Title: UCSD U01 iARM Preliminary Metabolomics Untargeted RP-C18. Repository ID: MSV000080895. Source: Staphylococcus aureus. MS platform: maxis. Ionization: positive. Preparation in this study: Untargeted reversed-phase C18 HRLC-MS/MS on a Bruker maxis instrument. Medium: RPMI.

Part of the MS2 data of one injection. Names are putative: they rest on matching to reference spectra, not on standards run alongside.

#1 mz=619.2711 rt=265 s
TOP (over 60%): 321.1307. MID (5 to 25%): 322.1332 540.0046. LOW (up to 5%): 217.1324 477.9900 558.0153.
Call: The ion is C30H44NaO12+. (p = 0.91)

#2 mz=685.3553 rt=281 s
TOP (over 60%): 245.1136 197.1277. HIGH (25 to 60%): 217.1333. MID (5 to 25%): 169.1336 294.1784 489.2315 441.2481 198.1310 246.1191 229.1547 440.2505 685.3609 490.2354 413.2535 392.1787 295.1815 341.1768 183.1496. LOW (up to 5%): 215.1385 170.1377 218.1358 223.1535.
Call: Likely formula C34H48N6O9 ([M+H]+, ion C34H49N6O9+). (p = 0.94).
Annotated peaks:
- 685.3609: C34H49N6O9+ precursor
- 440.2505: C20H34N5O6+
- 294.1784: C10H24N5O5+
- 229.1547: C11H21N2O3+
- 217.1333: C13H17N2O+
- 215.1385: C10H19N2O3+
- 183.1496: C10H19N2O+
- 169.1336: C9H17N2O+

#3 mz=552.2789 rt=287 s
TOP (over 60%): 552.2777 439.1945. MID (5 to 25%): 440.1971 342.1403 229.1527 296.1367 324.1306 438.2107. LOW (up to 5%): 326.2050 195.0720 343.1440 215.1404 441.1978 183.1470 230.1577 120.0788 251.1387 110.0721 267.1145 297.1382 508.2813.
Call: Likely formula C27H39N5O6 ([M+Na]+, ion C27H39N5NaO6+). Likely class: Polypeptides. (p = 0.97).
Annotated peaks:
- 552.2777: C27H39N5NaO6+ precursor
- 229.1527: C9H22N2NaO3+
- 195.0720: C4H11N4O5+
Candidates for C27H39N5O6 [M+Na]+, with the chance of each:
- CCC(C)C(NC(=O)C1CCCN1C(=O)C(Cc1ccccc1)NC(=O)C1CCCN1C(=O)CN)C(=O)O, p=0.48
- CC(C)CC(NC(=O)C1CCCN1C(=O)C(Cc1ccccc1)NC(=O)C1CCCN1C(=O)CN)C(=O)O, p=0.11
- other, p=0.41

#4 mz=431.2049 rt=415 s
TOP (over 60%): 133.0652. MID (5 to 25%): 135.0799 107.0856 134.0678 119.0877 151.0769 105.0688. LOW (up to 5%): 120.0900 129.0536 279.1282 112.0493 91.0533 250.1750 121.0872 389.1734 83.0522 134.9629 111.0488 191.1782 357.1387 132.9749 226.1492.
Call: The ion is C24H31O7+. (p = 0.99).
Annotated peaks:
- 151.0769: C9H11O2+
- 135.0799: C9H11O+
- 133.0652: C9H9O+
- 119.0877: C9H11+
- 107.0856: C8H11+
- 105.0688: C8H9+

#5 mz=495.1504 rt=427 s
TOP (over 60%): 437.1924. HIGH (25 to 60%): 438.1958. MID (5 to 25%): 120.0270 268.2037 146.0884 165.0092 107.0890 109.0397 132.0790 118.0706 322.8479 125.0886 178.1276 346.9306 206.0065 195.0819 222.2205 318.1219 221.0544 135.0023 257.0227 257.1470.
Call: No annotation.

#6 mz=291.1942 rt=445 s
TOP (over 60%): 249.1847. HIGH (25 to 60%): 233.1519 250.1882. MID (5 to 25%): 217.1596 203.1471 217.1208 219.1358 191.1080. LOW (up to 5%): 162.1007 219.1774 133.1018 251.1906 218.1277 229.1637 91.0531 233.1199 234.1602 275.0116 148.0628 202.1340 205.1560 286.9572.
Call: The ion is C18H27O3+. (p = 1.00).
Annotated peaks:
- 249.1847: C16H25O2+ (loss of C2H2O)
- 233.1519: C15H21O2+ (loss of C3H6O)
- 219.1774: C15H23O+ (loss of C3H4O2)
- 217.1596: C15H21O+ (loss of C3H6O2)
- 217.1208: C14H17O2+ (loss of C4H10O)
- 191.1080: C12H15O2+
- 133.1018: C10H13+
Candidates, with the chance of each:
- COC(=O)CC(O)c1cc(C(C)(C)C)c(O)c(C(C)(C)C)c1 as [M+H-H2O]+, p=0.08
- 1-(3,5-ditert-butyl-4-hydroxyphenyl)butane-1,3-dione, CC(=O)CC(=O)c1cc(C(C)(C)C)c(O)c(C(C)(C)C)c1 as [M+H]+, p=0.05
- other, p=0.87

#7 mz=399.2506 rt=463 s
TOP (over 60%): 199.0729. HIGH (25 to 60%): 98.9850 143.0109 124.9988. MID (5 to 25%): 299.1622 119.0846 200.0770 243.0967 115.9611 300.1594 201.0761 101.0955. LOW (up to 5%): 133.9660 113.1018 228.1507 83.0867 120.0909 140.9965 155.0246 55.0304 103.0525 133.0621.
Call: C18H39O7P, [M+H]+: Tri(butoxyethyl)phosphate or an isomer (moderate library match). CCCCOCCOP(=O)(OCCOCCCC)OCCOCCCC. Class: Organic acids and derivatives / Organic phosphoric acids and derivatives.
Annotated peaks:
- 299.1622: C12H28O6P+
- 199.0729: C6H16O5P+
- 143.0109: C2H8O5P+
- 124.9988: C2H6O4P+

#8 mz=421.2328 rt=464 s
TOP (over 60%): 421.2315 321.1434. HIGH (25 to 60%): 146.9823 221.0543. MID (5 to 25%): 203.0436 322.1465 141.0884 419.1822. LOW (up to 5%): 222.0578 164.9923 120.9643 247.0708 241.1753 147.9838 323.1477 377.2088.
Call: The ion is C18H39NaO7P+. Likely class: Organic phosphoric acids and derivatives. (p = 1.00).
Annotated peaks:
- 421.2315: C18H39NaO7P+ precursor
- 321.1434: C12H27NaO6P+
- 203.0436: C6H13NaO4P+
- 164.9923: C2H7NaO5P+
- 146.9823: C2H5NaO4P+
- 141.0884: C6H14NaO2+

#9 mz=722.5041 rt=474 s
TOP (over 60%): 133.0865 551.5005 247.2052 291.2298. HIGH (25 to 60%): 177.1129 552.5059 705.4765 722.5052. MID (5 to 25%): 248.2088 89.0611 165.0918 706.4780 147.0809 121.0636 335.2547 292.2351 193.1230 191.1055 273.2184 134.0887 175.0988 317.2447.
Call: The ion is C37H72NO12+. (p = 0.97).
Annotated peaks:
- 722.5052: C37H72NO12+ precursor
- 706.4780: C36H68NO12+ (loss of CH4)
- 705.4765: C37H69O12+ (loss of NH3)
- 551.5005: C35H67O4+
- 291.2298: C19H31O2+
- 247.2052: C17H27O+
- 193.1230: C12H17O2+
- 191.1055: C12H15O2+
- 177.1129: C8H17O4+
- 175.0988: C8H15O4+
- 165.0918: C10H13O2+
- 147.0809: C10H11O+
- 133.0865: C6H13O3+
- 121.0636: C8H9O+
- 89.0611: C4H9O2+

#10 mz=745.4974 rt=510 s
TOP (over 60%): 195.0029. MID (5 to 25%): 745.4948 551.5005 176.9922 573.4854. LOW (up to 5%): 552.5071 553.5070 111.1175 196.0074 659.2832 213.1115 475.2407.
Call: Likely formula C38H75O10P ([M+Na]+, ion C38H75NaO10P+). Likely class: Glycerophospholipids. (p = 0.94).
Annotated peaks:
- 745.4948: C38H75NaO10P+ precursor
- 195.0029: C3H9NaO6P+
- 176.9922: C3H7NaO5P+

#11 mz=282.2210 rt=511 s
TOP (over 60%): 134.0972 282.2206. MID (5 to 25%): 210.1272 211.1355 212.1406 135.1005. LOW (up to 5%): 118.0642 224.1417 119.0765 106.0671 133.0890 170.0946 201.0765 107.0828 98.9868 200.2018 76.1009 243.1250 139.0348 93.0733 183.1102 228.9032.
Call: The ion is C20H28N+. (p = 1.00).
Annotated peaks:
- 282.2206: C20H28N+ precursor
- 224.1417: C16H18N+ (loss of C4H10)
- 210.1272: C15H16N+ (loss of C5H12)
- 134.0972: C9H12N+
- 118.0642: C8H8N+
Candidates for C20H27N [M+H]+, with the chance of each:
- N-phenyl-4-(2,4,4-trimethylpentan-2-yl)aniline, CC(C)(C)CC(C)(C)c1ccc(Nc2ccccc2)cc1, p=0.26
- other, p=0.74

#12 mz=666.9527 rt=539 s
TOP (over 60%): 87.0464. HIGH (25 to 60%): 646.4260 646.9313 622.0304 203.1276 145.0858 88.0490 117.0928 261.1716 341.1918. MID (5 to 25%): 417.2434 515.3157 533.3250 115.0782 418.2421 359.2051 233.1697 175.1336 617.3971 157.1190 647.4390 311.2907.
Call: No confident match or formula.

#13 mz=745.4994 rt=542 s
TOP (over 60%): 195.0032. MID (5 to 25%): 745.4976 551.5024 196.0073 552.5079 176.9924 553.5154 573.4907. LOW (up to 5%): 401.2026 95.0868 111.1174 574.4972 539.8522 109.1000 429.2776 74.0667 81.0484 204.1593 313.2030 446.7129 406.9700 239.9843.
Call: C38H75O10P, [M+Na]+: PG 32:0 or an isomer (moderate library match). Belongs to phosphatidylglycerol (or its isomer BMP).
Annotated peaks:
- 745.4976: C38H75NaO10P+ precursor
- 195.0032: C3H9NaO6P+
- 176.9924: C3H7NaO5P+
- 95.0868: C7H11+
